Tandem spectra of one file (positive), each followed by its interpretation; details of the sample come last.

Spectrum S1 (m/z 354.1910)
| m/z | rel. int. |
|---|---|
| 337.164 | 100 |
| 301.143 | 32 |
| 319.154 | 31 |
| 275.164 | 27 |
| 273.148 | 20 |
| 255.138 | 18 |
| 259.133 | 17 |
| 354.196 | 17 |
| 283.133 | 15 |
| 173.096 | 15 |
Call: Ion formula C18H28NO6+; adduct and structure open. Estimated probability 1.00. Elutes at 323 s.
Annotated peaks: 173.096: C12H13O+ (C6H15NO5 lost); 255.138: C17H19O2+ (CH9NO4 lost); 259.133: C16H19O3+ (C2H9NO3 lost); 273.148: C17H21O3+ (CH7NO3 lost); 275.164: C17H23O3+ (CH5NO3 lost); 283.133: C18H19O3+ (H9NO3 lost); 301.143: C18H21O4+ (2 H2O + NH3 lost); 319.154: C18H23O5+ (H2O + NH3 lost); 337.164: C18H25O6+ (NH3 lost)

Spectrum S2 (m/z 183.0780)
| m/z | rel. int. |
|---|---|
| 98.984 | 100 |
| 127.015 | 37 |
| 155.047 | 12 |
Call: C6H15O4P, seen as [M+H]+; assigned to Triethyl phosphate, CCOP(=O)(OCC)OCC. Likely class: Organic phosphoric acids and derivatives. Estimated probability 0.98. Elutes at 324 s.
Annotated peaks: 98.984: H4O4P+ (C6H12 lost); 127.015: C2H8O4P+ (C4H8 lost); 155.047: C4H12O4P+ (C2H4 lost)
Ranked candidates for C6H15O4P [M+H]+: 0.98 Triethyl phosphate, CCOP(=O)(OCC)OCC; 0.02 other

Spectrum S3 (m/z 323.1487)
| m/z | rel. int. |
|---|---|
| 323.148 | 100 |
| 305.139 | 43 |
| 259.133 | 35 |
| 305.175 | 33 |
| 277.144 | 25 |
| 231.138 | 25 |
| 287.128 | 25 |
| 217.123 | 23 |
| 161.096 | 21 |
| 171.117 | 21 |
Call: Ion C17H23O6+, likely [M+H]+ of C17H22O6; structure open. Estimated probability 0.90. Elutes at 328 s.
Annotated peaks: 161.096: C11H13O+ (C6H10O5 lost); 171.117: C13H15+ (C4H8O6 lost); 217.123: C14H17O2+ (C3H6O4 lost); 231.138: C15H19O2+ (C2H4O4 lost); 259.133: C16H19O3+ (CH2O2 + H2O lost); 277.144: C16H21O4+ (CH2O2 lost); 287.128: C17H19O4+ (2 H2O lost); 305.139: C17H21O5+ (H2O lost); 323.148: C17H23O6+ precursor

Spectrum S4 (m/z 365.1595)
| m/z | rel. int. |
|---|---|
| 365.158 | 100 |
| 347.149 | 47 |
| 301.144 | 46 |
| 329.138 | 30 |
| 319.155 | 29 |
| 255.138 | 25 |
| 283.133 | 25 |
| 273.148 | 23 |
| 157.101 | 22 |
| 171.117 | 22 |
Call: Ion formula C19H25O7+; adduct and structure open. Estimated probability 1.00. Elutes at 329 s.
Annotated peaks: 157.101: C12H13+; 171.117: C13H15+ (C6H10O7 lost); 255.138: C17H19O2+ (C2H6O5 lost); 273.148: C17H21O3+ (C2H4O4 lost); 283.133: C18H19O3+ (CH6O4 lost); 301.144: C18H21O4+ (CH2O2 + H2O lost); 319.155: C18H23O5+ (CH2O2 lost); 329.138: C19H21O5+ (2 H2O lost); 347.149: C19H23O6+ (H2O lost); 365.158: C19H25O7+ precursor

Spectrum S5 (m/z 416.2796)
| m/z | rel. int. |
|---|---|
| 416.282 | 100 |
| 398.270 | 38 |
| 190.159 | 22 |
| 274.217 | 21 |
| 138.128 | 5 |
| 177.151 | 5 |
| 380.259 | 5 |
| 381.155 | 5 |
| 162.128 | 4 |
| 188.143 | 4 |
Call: Ion C25H38NO4+, likely [M+H]+ of C25H37NO4; structure open. Estimated probability 0.79. Elutes at 330 s.
Annotated peaks: 138.128: C9H16N+; 162.128: C11H16N+; 177.151: C12H19N+•; 188.143: C13H18N+; 190.159: C13H20N+; 274.217: C18H28NO+ (C7H10O3 lost); 380.259: C25H34NO2+ (2 H2O lost); 398.270: C25H36NO3+ (H2O lost); 416.282: C25H38NO4+ precursor
Ranked candidates for C25H37NO4 [M+H]+: 0.09 Phomacin C, CC1=CC2C=C(C)C(C)C3C(CC(C)C)NC(=O)C23C(=O)C=CC(O)CC(CO)C1; 0.04 Cytochrysin B, CC1=CC2C=C(C)C(C)C3C(CC(C)C)NC(=O)C23OC(=O)C=CC(O)CC(C)C1; 0.87 other

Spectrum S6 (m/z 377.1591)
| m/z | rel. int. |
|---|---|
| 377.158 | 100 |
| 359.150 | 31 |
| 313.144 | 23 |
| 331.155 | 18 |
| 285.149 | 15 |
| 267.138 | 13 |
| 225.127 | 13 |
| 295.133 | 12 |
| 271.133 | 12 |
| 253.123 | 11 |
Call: Ion formula C20H25O7+; adduct and structure open. Estimated probability 1.00. Elutes at 331 s.
Annotated peaks: 225.127: C16H17O+ (C4H8O6 lost); 253.123: C17H17O2+ (C3H8O5 lost); 267.138: C18H19O2+ (C2H6O5 lost); 271.133: C17H19O3+ (C3H6O4 lost); 285.149: C18H21O3+ (C2H4O4 lost); 295.133: C19H19O3+ (CH6O4 lost); 313.144: C19H21O4+ (CH2O2 + H2O lost); 331.155: C19H23O5+ (CH2O2 lost); 359.150: C20H23O6+ (H2O lost); 377.158: C20H25O7+ precursor

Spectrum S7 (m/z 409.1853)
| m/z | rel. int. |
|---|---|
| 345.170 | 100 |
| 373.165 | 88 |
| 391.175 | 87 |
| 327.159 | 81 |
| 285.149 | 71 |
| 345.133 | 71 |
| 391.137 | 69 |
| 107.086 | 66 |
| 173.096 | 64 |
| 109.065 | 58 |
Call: Ion C21H29O8+, likely [M+H]+ of C21H28O8; structure open. Likely class: Prenol lipids. Estimated probability 0.92. Elutes at 331 s.
Annotated peaks: 107.086: C8H11+; 109.065: C7H9O+; 173.096: C12H13O+; 285.149: C18H21O3+ (C3H8O5 lost); 327.159: C20H23O4+ (CH6O4 lost); 345.133: C19H21O6+ (C2H8O2 lost); 345.170: C20H25O5+ (CH2O2 + H2O lost); 373.165: C21H25O6+ (2 H2O lost); 391.175: C21H27O7+ (H2O lost)

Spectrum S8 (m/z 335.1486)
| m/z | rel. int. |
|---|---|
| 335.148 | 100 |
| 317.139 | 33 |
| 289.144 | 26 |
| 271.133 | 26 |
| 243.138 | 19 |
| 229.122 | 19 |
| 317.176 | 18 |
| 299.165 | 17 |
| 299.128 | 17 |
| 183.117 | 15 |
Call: Ion formula C18H23O6+; adduct and structure open. Estimated probability 1.00. Elutes at 332 s.
Annotated peaks: 183.117: C14H15+ (C4H8O6 lost); 229.122: C15H17O2+ (C3H6O4 lost); 243.138: C16H19O2+ (C2H4O4 lost); 271.133: C17H19O3+ (CH2O2 + H2O lost); 289.144: C17H21O4+ (CH2O2 lost); 299.128: C18H19O4+ (2 H2O lost); 317.139: C18H21O5+ (H2O lost); 335.148: C18H23O6+ precursor

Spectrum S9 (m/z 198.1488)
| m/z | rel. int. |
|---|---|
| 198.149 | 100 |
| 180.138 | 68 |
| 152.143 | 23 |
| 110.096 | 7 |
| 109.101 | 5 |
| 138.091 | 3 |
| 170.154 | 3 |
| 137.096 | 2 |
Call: Ion formula C11H20NO2+; adduct and structure open. Estimated probability 1.00. Elutes at 332 s.
Annotated peaks: 109.101: C8H13+ (C3H7NO2 lost); 110.096: C7H12N+ (C4H8O2 lost); 138.091: C8H12NO+ (C3H8O lost); 152.143: C10H18N+ (CH2O2 lost); 170.154: C10H20NO+ (CO lost); 180.138: C11H18NO+ (H2O lost); 198.149: C11H20NO2+ precursor

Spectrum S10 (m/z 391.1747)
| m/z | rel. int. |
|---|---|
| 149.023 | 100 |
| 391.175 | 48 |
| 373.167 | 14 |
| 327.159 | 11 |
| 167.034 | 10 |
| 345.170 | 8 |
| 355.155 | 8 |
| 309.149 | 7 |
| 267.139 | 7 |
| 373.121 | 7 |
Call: Ion formula C21H27O7+; adduct and structure open. Estimated probability 1.00. Elutes at 334 s.
Annotated peaks: 149.023: C8H5O3+; 167.034: C8H7O4+; 267.139: C18H19O2+ (C3H8O5 lost); 309.149: C20H21O3+ (CH6O4 lost); 327.159: C20H23O4+ (CH2O2 + H2O lost); 345.170: C20H25O5+ (CH2O2 lost); 391.175: C21H27O7+ precursor

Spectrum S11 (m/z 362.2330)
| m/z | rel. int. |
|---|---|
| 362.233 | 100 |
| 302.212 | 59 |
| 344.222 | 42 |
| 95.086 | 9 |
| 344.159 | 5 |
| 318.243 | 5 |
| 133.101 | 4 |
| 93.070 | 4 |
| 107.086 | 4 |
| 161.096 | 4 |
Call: Ion C21H32NO4+, likely [M+H]+ of C21H31NO4; structure open. Estimated probability 0.95. Elutes at 335 s.
Annotated peaks: 93.070: C7H9+; 95.086: C7H11+; 107.086: C8H11+; 161.096: C11H13O+; 302.212: C19H28NO2+ (C2H4O2 lost); 318.243: C20H32NO2+ (CO2 lost); 344.222: C21H30NO3+ (H2O lost); 362.233: C21H32NO4+ precursor

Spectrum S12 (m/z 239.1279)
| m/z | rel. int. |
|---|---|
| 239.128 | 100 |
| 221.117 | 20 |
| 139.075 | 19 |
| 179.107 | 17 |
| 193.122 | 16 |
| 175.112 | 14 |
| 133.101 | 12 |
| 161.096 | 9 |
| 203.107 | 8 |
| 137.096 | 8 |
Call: Ion C13H19O4+, likely [M+H]+ of C13H18O4; structure open. Estimated probability 0.94. Elutes at 335 s.
Annotated peaks: 137.096: C9H13O+ (C4H6O3 lost); 139.075: C8H11O2+ (C5H8O2 lost); 161.096: C11H13O+ (C2H6O3 lost); 175.112: C12H15O+ (CH2O2 + H2O lost); 179.107: C11H15O2+ (C2H4O2 lost); 193.122: C12H17O2+ (CH2O2 lost); 203.107: C13H15O2+ (2 H2O lost); 221.117: C13H17O3+ (H2O lost); 239.128: C13H19O4+ precursor

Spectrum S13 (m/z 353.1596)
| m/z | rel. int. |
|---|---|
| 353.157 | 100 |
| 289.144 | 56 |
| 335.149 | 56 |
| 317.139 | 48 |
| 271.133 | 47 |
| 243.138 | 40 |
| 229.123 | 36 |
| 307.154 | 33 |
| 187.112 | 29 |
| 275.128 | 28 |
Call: Not annotated. Elutes at 335 s.

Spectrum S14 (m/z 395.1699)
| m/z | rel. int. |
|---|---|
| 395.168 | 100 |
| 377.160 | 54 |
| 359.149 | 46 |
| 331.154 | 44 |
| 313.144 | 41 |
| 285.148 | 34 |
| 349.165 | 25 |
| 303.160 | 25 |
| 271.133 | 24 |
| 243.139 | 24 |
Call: Ion C20H27O8+, likely [M+H]+ of C20H26O8; structure open. Estimated probability 0.87. Elutes at 336 s.
Annotated peaks: 243.139: C16H19O2+ (C4H8O6 lost); 271.133: C17H19O3+ (C3H8O5 lost); 285.148: C18H21O3+ (C2H6O5 lost); 303.160: C18H23O4+ (C2H4O4 lost); 313.144: C19H21O4+ (CH6O4 lost); 331.154: C19H23O5+ (CH2O2 + H2O lost); 349.165: C19H25O6+ (CH2O2 lost); 359.149: C20H23O6+ (2 H2O lost); 377.160: C20H25O7+ (H2O lost); 395.168: C20H27O8+ precursor

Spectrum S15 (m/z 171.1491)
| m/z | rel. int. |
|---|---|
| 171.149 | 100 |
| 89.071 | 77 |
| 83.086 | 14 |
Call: Ion C9H19N2O+, likely [M+H]+ of C9H18N2O; structure open. Estimated probability 0.92. Elutes at 337 s.
Annotated peaks: 83.086: C6H11+ (C3H8N2O lost); 89.071: C3H9N2O+ (C6H10 lost); 171.149: C9H19N2O+ precursor
Ranked candidates for C9H18N2O [M+H]+: 0.08 2-amino-N-cyclohexylpropanamide, CC(N)C(=O)NC1CCCCC1; 0.04 2-(methylamino)-N-(1-methylcyclopentyl)acetamide, CNCC(=O)NC1(C)CCCC1; 0.04 1-Cyclohexyl-3-ethylurea, CCNC(=O)NC1CCCCC1; 0.84 other

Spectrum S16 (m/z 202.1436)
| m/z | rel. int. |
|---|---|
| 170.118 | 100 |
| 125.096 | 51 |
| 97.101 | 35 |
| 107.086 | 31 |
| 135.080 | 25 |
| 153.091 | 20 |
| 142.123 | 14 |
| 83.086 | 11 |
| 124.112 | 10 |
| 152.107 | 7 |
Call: Ion formula C10H20NO3+; adduct and structure open. Likely class: Fatty Acyls. Estimated probability 1.00. Elutes at 337 s.
Annotated peaks: 83.086: C6H11+ (C4H9NO3 lost); 97.101: C7H13+ (C3H7NO3 lost); 107.086: C8H11+ (C2H9NO3 lost); 124.112: C8H14N+ (C2H6O3 lost); 125.096: C8H13O+ (C2H7NO2 lost); 135.080: C9H11O+ (CH9NO2 lost); 142.123: C8H16NO+ (C2H4O2 lost); 152.107: C9H14NO+ (CH6O2 lost); 153.091: C9H13O2+ (CH7NO lost); 170.118: C9H16NO2+ (CH4O lost)

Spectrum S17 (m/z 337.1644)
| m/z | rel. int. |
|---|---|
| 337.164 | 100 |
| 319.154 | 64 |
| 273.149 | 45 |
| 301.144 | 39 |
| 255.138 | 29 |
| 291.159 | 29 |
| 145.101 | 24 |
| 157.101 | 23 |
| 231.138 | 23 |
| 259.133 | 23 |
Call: Ion C18H25O6+, likely [M+H]+ of C18H24O6; structure open. Estimated probability 0.95. Elutes at 338 s.
Annotated peaks: 157.101: C12H13+ (C6H12O6 lost); 231.138: C15H19O2+ (C3H6O4 lost); 255.138: C17H19O2+ (CH6O4 lost); 259.133: C16H19O3+ (C2H6O3 lost); 273.149: C17H21O3+ (CH2O2 + H2O lost); 291.159: C17H23O4+ (CH2O2 lost); 301.144: C18H21O4+ (2 H2O lost); 319.154: C18H23O5+ (H2O lost); 337.164: C18H25O6+ precursor

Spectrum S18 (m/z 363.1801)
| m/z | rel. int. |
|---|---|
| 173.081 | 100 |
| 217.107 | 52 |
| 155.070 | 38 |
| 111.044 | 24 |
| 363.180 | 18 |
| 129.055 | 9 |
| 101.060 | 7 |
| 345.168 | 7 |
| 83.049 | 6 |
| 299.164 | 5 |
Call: Ion formula probably C20H27O6+. Estimated probability 0.74. Elutes at 339 s.
Annotated peaks: 83.049: C5H7O+; 101.060: C5H9O2+; 111.044: C6H7O2+; 129.055: C6H9O3+; 155.070: C8H11O3+; 173.081: C8H13O4+ (C12H14O2 lost); 217.107: C10H17O5+ (C10H10O lost); 299.164: C19H23O3+ (CH2O2 + H2O lost); 363.180: C20H27O6+ precursor

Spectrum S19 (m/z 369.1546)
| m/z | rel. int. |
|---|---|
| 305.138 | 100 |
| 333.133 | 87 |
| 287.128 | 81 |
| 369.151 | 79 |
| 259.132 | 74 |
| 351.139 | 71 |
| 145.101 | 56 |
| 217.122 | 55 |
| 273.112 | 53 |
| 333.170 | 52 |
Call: Ion C18H25O8+, likely [M+H]+ of C18H24O8; structure open. Estimated probability 0.93. Elutes at 339 s.
Annotated peaks: 217.122: C14H17O2+ (C4H8O6 lost); 259.132: C16H19O3+ (C2H6O5 lost); 273.112: C16H17O4+ (C2H8O4 lost); 287.128: C17H19O4+ (CH6O4 lost); 305.138: C17H21O5+ (CH2O2 + H2O lost); 333.133: C18H21O6+ (2 H2O lost); 369.151: C18H25O8+ precursor

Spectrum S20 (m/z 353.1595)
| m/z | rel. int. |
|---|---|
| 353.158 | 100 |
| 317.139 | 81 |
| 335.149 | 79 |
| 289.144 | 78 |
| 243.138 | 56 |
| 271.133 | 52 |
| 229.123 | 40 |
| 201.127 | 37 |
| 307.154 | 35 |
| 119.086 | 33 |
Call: Ion C18H25O7+, likely [M+H]+ of C18H24O7; structure open. Estimated probability 0.88. Elutes at 342 s.
Annotated peaks: 119.086: C9H11+; 201.127: C14H17O+ (C4H8O6 lost); 229.123: C15H17O2+ (C3H8O5 lost); 243.138: C16H19O2+ (C2H6O5 lost); 271.133: C17H19O3+ (CH6O4 lost); 289.144: C17H21O4+ (CH2O2 + H2O lost); 307.154: C17H23O5+ (CH2O2 lost); 317.139: C18H21O5+ (2 H2O lost); 335.149: C18H23O6+ (H2O lost); 353.158: C18H25O7+ precursor

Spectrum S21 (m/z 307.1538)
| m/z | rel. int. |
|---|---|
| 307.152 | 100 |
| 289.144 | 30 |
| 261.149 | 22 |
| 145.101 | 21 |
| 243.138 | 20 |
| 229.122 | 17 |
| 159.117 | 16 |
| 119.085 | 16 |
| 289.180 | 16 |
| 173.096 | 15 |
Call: Ion formula C17H23O5+; adduct and structure open. Estimated probability 1.00. Elutes at 342 s.
Annotated peaks: 119.085: C9H11+ (C8H12O5 lost); 159.117: C12H15+ (C5H8O5 lost); 173.096: C12H13O+ (C5H10O4 lost); 229.122: C15H17O2+ (C2H6O3 lost); 243.138: C16H19O2+ (CH2O2 + H2O lost); 261.149: C16H21O3+ (CH2O2 lost); 289.144: C17H21O4+ (H2O lost); 307.152: C17H23O5+ precursor

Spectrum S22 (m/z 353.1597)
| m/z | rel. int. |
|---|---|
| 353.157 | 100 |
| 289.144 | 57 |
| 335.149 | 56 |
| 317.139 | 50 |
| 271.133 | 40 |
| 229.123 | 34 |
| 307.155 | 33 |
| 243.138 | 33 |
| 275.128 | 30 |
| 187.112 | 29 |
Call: Unknown. Elutes at 348 s.

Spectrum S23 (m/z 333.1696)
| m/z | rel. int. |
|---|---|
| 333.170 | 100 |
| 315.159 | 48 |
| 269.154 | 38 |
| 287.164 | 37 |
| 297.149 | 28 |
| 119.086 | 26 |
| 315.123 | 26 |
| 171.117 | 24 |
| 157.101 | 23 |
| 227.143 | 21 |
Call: Ion formula C19H25O5+; adduct and structure open. Estimated probability 1.00. Elutes at 349 s.
Annotated peaks: 119.086: C9H11+; 157.101: C12H13+ (C7H12O5 lost); 171.117: C13H15+ (C6H10O5 lost); 227.143: C16H19O+ (C3H6O4 lost); 269.154: C18H21O2+ (CH2O2 + H2O lost); 287.164: C18H23O3+ (CH2O2 lost); 297.149: C19H21O3+ (2 H2O lost); 315.159: C19H23O4+ (H2O lost); 333.170: C19H25O5+ precursor

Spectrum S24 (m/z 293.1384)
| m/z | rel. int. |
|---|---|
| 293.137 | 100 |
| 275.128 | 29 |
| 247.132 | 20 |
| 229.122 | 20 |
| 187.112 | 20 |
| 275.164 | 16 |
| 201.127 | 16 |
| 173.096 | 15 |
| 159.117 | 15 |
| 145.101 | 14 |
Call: Ion formula C16H21O5+; adduct and structure open. Estimated probability 1.00. Elutes at 349 s.
Annotated peaks: 159.117: C12H15+ (C4H6O5 lost); 173.096: C12H13O+ (C4H8O4 lost); 187.112: C13H15O+ (C3H6O4 lost); 201.127: C14H17O+ (C2H4O4 lost); 229.122: C15H17O2+ (CH2O2 + H2O lost); 247.132: C15H19O3+ (CH2O2 lost); 275.128: C16H19O4+ (H2O lost); 293.137: C16H21O5+ precursor

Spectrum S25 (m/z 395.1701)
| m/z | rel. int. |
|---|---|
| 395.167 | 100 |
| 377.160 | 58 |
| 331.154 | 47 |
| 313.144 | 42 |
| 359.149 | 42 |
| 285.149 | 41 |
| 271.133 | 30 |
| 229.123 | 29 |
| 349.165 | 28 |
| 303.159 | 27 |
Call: No annotation. Elutes at 350 s.

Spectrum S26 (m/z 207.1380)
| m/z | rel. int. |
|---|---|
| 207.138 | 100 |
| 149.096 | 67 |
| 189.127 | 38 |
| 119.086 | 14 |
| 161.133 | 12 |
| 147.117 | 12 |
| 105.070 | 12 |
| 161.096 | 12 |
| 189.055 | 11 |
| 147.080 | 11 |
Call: Ion C13H19O2+, likely [M+H]+ of C13H18O2; structure open. Estimated probability 0.78. Elutes at 351 s.
Annotated peaks: 105.070: C8H9+ (C5H10O2 lost); 119.086: C9H11+ (C4H8O2 lost); 147.080: C10H11O+ (C3H8O lost); 147.117: C11H15+ (C2H4O2 lost); 149.096: C10H13O+ (C3H6O lost); 161.096: C11H13O+ (C2H6O lost); 161.133: C12H17+ (CH2O2 lost); 189.127: C13H17O+ (H2O lost); 207.138: C13H19O2+ precursor
Ranked candidates for C13H18O2 [M+H]+: 0.07 4-Oxo-b-ionone, CC(=O)C=CC1=C(C)C(=O)CCC1(C)C; 0.06 CC1=CCC2(O1)C(C)=CC(=O)CC2(C)C; 0.05 3,5,5-trimethyl-4-[(E)-3-oxobut-1-enyl]cyclohex-3-en-1-one, CC(=O)C=CC1=C(C)CC(=O)CC1(C)C; 0.82 other

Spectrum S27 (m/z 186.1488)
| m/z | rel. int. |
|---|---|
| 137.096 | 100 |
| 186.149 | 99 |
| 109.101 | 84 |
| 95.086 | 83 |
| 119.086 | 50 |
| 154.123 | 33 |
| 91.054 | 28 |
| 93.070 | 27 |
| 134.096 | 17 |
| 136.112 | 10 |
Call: Ion formula C10H20NO2+; adduct and structure open. Estimated probability 1.00. Elutes at 351 s.
Annotated peaks: 91.054: C7H7+ (C3H13NO2 lost); 93.070: C7H9+ (C3H11NO2 lost); 95.086: C7H11+ (C3H9NO2 lost); 109.101: C8H13+ (C2H7NO2 lost); 119.086: C9H11+ (CH9NO2 lost); 134.096: C9H12N+ (CH8O2 lost); 136.112: C9H14N+ (CH6O2 lost); 137.096: C9H13O+ (CH7NO lost); 154.123: C9H16NO+ (CH4O lost); 186.149: C10H20NO2+ precursor

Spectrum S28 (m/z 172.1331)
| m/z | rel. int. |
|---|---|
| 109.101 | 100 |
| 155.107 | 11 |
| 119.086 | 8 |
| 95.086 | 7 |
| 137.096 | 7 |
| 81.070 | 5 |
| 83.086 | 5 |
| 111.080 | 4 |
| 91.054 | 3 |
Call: Ion C9H18NO2+, likely [M+NH4]+ of C9H14O2; structure open. Estimated probability 0.83. Elutes at 351 s.
Annotated peaks: 81.070: C6H9+ (C3H9NO2 lost); 83.086: C6H11+ (C3H7NO2 lost); 95.086: C7H11+ (C2H7NO2 lost); 109.101: C8H13+ (CH5NO2 lost); 111.080: C7H11O+ (C2H7NO lost); 119.086: C9H11+ (2 H2O + NH3 lost); 137.096: C9H13O+ (H2O + NH3 lost); 155.107: C9H15O2+ (NH3 lost)

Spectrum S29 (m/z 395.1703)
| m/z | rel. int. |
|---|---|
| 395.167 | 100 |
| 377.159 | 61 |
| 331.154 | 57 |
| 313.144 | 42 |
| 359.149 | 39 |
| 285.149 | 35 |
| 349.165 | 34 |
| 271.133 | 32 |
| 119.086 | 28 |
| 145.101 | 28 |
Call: No annotation. Elutes at 356 s.

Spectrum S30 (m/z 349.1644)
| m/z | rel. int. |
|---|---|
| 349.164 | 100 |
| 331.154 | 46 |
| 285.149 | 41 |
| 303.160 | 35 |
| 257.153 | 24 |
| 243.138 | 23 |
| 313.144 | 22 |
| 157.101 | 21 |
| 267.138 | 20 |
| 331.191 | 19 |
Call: Ion formula C19H25O6+; adduct and structure open. Estimated probability 1.00. Elutes at 359 s.
Annotated peaks: 157.101: C12H13+ (C7H12O6 lost); 243.138: C16H19O2+ (C3H6O4 lost); 257.153: C17H21O2+ (C2H4O4 lost); 267.138: C18H19O2+ (CH6O4 lost); 285.149: C18H21O3+ (CH2O2 + H2O lost); 303.160: C18H23O4+ (CH2O2 lost); 313.144: C19H21O4+ (2 H2O lost); 331.154: C19H23O5+ (H2O lost); 349.164: C19H25O6+ precursor

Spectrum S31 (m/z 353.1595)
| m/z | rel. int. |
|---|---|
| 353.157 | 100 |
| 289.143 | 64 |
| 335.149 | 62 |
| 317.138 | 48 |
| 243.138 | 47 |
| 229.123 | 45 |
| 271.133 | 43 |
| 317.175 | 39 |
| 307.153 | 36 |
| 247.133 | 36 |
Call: Not annotated. Elutes at 360 s.

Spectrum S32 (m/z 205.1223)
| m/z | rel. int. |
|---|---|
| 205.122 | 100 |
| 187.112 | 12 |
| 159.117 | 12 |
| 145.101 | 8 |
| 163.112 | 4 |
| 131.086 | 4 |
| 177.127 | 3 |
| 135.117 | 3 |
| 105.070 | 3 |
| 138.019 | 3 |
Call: Ion formula C13H17O2+; adduct and structure open. Estimated probability 1.00. Elutes at 360 s.
Annotated peaks: 105.070: C8H9+ (C5H8O2 lost); 131.086: C10H11+ (C3H6O2 lost); 135.117: C10H15+ (C3H2O2 lost); 159.117: C12H15+ (CH2O2 lost); 163.112: C11H15O+ (C2H2O lost); 177.127: C12H17O+ (CO lost); 187.112: C13H15O+ (H2O lost); 205.122: C13H17O2+ precursor

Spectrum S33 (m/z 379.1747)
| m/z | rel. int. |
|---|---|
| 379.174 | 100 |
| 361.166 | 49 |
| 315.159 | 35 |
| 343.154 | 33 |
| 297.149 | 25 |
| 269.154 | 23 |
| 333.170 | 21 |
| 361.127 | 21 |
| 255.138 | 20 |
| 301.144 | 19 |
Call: Ion C20H27O7+, likely [M+H]+ of C20H26O7; structure open. Estimated probability 0.93. Elutes at 361 s.
Annotated peaks: 255.138: C17H19O2+ (C3H8O5 lost); 269.154: C18H21O2+ (C2H6O5 lost); 297.149: C19H21O3+ (CH6O4 lost); 301.144: C18H21O4+ (C2H6O3 lost); 315.159: C19H23O4+ (CH2O2 + H2O lost); 333.170: C19H25O5+ (CH2O2 lost); 343.154: C20H23O5+ (2 H2O lost); 361.166: C20H25O6+ (H2O lost); 379.174: C20H27O7+ precursor

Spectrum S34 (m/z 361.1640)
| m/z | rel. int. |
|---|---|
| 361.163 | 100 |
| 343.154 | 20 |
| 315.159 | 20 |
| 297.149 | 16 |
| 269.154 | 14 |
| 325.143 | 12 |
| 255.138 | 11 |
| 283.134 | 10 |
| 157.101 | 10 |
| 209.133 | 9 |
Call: Ion formula C20H25O6+; adduct and structure open. Estimated probability 1.00. Elutes at 362 s.
Annotated peaks: 157.101: C12H13+; 209.133: C16H17+ (C4H8O6 lost); 255.138: C17H19O2+ (C3H6O4 lost); 269.154: C18H21O2+ (C2H4O4 lost); 283.134: C18H19O3+ (C2H6O3 lost); 297.149: C19H21O3+ (CH2O2 + H2O lost); 315.159: C19H23O4+ (CH2O2 lost); 325.143: C20H21O4+ (2 H2O lost); 343.154: C20H23O5+ (H2O lost); 361.163: C20H25O6+ precursor

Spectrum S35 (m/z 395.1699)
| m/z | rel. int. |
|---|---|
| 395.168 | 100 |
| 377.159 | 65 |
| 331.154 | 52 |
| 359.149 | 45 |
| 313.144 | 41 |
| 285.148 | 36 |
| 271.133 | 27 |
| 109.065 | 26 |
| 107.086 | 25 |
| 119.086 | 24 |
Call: Not annotated. Elutes at 362 s.

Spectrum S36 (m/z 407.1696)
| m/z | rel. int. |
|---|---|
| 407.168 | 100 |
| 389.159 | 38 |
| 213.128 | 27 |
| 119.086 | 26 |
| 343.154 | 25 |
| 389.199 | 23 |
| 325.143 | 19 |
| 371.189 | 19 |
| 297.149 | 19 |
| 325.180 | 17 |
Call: No confident match or formula. Elutes at 363 s.

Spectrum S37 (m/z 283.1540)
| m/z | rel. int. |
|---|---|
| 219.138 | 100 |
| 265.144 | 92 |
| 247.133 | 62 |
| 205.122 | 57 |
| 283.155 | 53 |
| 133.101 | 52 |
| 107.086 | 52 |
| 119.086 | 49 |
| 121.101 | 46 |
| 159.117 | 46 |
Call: Ion C15H23O5+, likely [M+H]+ of C15H22O5; structure open. Estimated probability 0.85. Elutes at 363 s.
Annotated peaks: 107.086: C8H11+ (C7H12O5 lost); 119.086: C9H11+ (C6H12O5 lost); 159.117: C12H15+ (C3H8O5 lost); 205.122: C13H17O2+ (C2H6O3 lost); 219.138: C14H19O2+ (CH2O2 + H2O lost); 247.133: C15H19O3+ (2 H2O lost); 265.144: C15H21O4+ (H2O lost); 283.155: C15H23O5+ precursor

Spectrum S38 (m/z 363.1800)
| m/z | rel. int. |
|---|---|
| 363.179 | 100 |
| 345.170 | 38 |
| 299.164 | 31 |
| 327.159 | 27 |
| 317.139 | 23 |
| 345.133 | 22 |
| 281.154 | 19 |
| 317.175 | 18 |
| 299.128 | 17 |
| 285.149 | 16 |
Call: Ion formula C20H27O6+; adduct and structure open. Estimated probability 1.00. Elutes at 365 s.
Annotated peaks: 281.154: C19H21O2+ (CH6O4 lost); 285.149: C18H21O3+ (C2H6O3 lost); 299.128: C18H19O4+ (C2H8O2 lost); 299.164: C19H23O3+ (CH2O2 + H2O lost); 317.139: C18H21O5+ (C2H6O lost); 317.175: C19H25O4+ (CH2O2 lost); 327.159: C20H23O4+ (2 H2O lost); 345.170: C20H25O5+ (H2O lost); 363.179: C20H27O6+ precursor

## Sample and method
Source given for the study: environmental samples
Mass spectrometer: Q Exactive
Study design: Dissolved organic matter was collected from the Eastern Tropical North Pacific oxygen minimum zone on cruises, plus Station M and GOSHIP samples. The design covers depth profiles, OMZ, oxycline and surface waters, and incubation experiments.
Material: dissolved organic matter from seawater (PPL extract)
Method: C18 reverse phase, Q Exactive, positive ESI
Extract: solid phase extraction (PPL), methanol
Data set: Lab ETNP 2017 and 2018
Keywords: DOM, marine metabolomes
